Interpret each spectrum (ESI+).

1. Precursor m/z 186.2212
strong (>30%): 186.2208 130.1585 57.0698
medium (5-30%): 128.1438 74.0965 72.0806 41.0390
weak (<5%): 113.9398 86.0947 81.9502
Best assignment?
Ion formula C12H28N+; adduct and structure open. Likely class: Organonitrogen compounds.

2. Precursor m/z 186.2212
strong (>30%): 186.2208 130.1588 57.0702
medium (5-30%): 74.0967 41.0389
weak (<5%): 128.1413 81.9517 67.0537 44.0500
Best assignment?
Ion formula C12H28N+; adduct and structure open. Likely class: Organonitrogen compounds.

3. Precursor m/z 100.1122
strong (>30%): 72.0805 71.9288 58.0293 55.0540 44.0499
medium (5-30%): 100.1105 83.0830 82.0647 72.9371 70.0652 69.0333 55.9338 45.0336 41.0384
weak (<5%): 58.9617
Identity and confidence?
Fragments: 72.0805 C4H10N+, 70.0652 C4H8N+, 55.0540 C4H7+, 44.0499 C2H6N+. C6H14N+; most likely C6H13N as [M+H]+. No structure assigned.
Possible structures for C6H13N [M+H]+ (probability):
  CC1CCCCN1, p=0.13
  Cyclohexylamine, NC1CCCCC1, p=0.06
  2,5-dimethylpyrrolidine, CC1CCC(C)N1, p=0.03
  something else, p=0.78

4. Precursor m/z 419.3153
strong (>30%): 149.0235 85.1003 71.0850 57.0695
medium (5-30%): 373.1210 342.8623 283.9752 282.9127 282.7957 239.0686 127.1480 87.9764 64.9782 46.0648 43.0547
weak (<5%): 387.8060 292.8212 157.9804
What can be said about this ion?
Fragments: 149.0235 C8H5O3+, 85.1003 C6H13+, 71.0850 C5H11+. C26H42O4, seen as [M+H]+. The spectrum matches Bis(3,5,5-trimethylhexyl) phthalate, CC(CCOC(=O)c1ccccc1C(=O)OCCC(C)CC(C)(C)C)CC(C)(C)C (MSI level 2). The spectrum does not separate it from Maxacalcitol (C=C1C(=CC=C2CCCC3(C)C2CCC3C(C)OCCC(C)(C)O)CC(O)CC1O). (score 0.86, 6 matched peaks).

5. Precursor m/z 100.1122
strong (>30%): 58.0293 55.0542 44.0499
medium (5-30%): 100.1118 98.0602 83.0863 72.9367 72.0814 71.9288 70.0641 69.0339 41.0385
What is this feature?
C6H14N+; most likely C6H13N as [M+H]+. No structure assigned.
Possible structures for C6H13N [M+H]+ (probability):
  CC1CCCCN1, p=0.13
  Cyclohexylamine, NC1CCCCC1, p=0.06
  2,5-dimethylpyrrolidine, CC1CCC(C)N1, p=0.03
  something else, p=0.78

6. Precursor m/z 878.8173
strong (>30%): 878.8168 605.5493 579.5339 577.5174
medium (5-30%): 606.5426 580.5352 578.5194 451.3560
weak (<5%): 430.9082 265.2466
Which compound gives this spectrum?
[M+NH4]+ of TG 52:1, C55H104O6 (rule-based lipid annotation).

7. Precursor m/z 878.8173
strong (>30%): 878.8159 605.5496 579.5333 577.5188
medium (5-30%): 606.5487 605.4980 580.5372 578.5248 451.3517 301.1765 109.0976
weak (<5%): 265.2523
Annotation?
Fragments: 605.5496 C39H73O4+, 577.5188 C37H69O4+. Level 3: TG 52:1 | C55H104O6 | [M+NH4]+.

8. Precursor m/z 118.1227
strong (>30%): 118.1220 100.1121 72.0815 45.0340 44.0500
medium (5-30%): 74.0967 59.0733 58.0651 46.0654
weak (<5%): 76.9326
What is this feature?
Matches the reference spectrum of N,N-Diethylethanolamine. Formula C6H15NO, ion [M+H]+, structure CCN(CC)CCO. (Organic nitrogen compounds > Organonitrogen compounds). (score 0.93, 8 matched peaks).

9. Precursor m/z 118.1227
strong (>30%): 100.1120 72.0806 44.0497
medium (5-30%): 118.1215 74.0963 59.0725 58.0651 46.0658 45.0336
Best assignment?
Level 2: N,N-Diethylethanolamine | C6H15NO | [M+H]+ | CCN(CC)CCO. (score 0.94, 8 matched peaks).

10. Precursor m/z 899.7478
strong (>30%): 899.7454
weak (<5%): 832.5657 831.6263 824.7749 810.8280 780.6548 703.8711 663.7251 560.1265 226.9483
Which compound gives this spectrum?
Unassigned.

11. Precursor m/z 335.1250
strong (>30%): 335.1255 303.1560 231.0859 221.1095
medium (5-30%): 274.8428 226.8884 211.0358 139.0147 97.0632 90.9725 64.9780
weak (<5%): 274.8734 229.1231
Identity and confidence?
Not annotated.

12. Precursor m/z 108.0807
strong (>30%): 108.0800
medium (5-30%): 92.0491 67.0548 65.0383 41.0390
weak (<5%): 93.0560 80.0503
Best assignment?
Neutral formula C7H9N ([M+H]+); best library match 2,6-Dimethylpyridine, SMILES Cc1cccc(C)n1. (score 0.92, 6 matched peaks).

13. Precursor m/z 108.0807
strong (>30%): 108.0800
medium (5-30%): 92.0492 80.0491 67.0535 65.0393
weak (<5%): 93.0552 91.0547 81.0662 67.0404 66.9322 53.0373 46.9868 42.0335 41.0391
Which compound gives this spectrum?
Peaks explained: 92.0492 C6H6N+, 67.0535 C5H7+. Ion formula C7H10N+; adduct and structure open.

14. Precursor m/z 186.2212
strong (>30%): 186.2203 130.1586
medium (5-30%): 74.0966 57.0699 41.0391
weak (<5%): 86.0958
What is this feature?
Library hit: Tributylamine; C12H27N; [M+H]+; CCCCN(CCCC)CCCC. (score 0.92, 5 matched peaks).

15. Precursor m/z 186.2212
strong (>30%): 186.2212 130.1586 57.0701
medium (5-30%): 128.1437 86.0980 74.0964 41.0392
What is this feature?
Losses: C4H8 (butene) to 130.1586. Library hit: Tributylamine; C12H27N; [M+H]+; C(CC)CN(CCCC)CCCC. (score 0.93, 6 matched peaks).

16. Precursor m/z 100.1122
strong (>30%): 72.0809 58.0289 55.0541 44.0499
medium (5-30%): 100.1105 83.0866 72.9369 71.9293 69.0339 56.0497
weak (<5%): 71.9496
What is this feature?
Main product ions: 72.0809 C4H10N+, 55.0541 C4H7+, 44.0499 C2H6N+. C6H14N+; most likely C6H13N as [M+H]+. No structure assigned.
Possible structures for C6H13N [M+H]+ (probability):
  CC1CCCCN1, p=0.13
  Cyclohexylamine, NC1CCCCC1, p=0.06
  2,5-dimethylpyrrolidine, CC1CCC(C)N1, p=0.03
  something else, p=0.78

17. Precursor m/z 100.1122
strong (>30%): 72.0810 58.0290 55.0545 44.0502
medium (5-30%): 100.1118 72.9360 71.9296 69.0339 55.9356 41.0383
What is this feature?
C6H14N+; most likely C6H13N as [M+H]+. No structure assigned.
Possible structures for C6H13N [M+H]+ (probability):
  CC1CCCCN1, p=0.13
  Cyclohexylamine, NC1CCCCC1, p=0.06
  2,5-dimethylpyrrolidine, CC1CCC(C)N1, p=0.03
  something else, p=0.78

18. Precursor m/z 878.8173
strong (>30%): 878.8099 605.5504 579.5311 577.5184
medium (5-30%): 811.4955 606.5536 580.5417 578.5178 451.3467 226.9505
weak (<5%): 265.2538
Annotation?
[M+NH4]+ of TG 52:1, C55H104O6 (rule-based lipid annotation). Only the total of carbons and double bonds is known.

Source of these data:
Source: Homo sapiens
Acquired on: 6545 Q-TOF LC/MS
Study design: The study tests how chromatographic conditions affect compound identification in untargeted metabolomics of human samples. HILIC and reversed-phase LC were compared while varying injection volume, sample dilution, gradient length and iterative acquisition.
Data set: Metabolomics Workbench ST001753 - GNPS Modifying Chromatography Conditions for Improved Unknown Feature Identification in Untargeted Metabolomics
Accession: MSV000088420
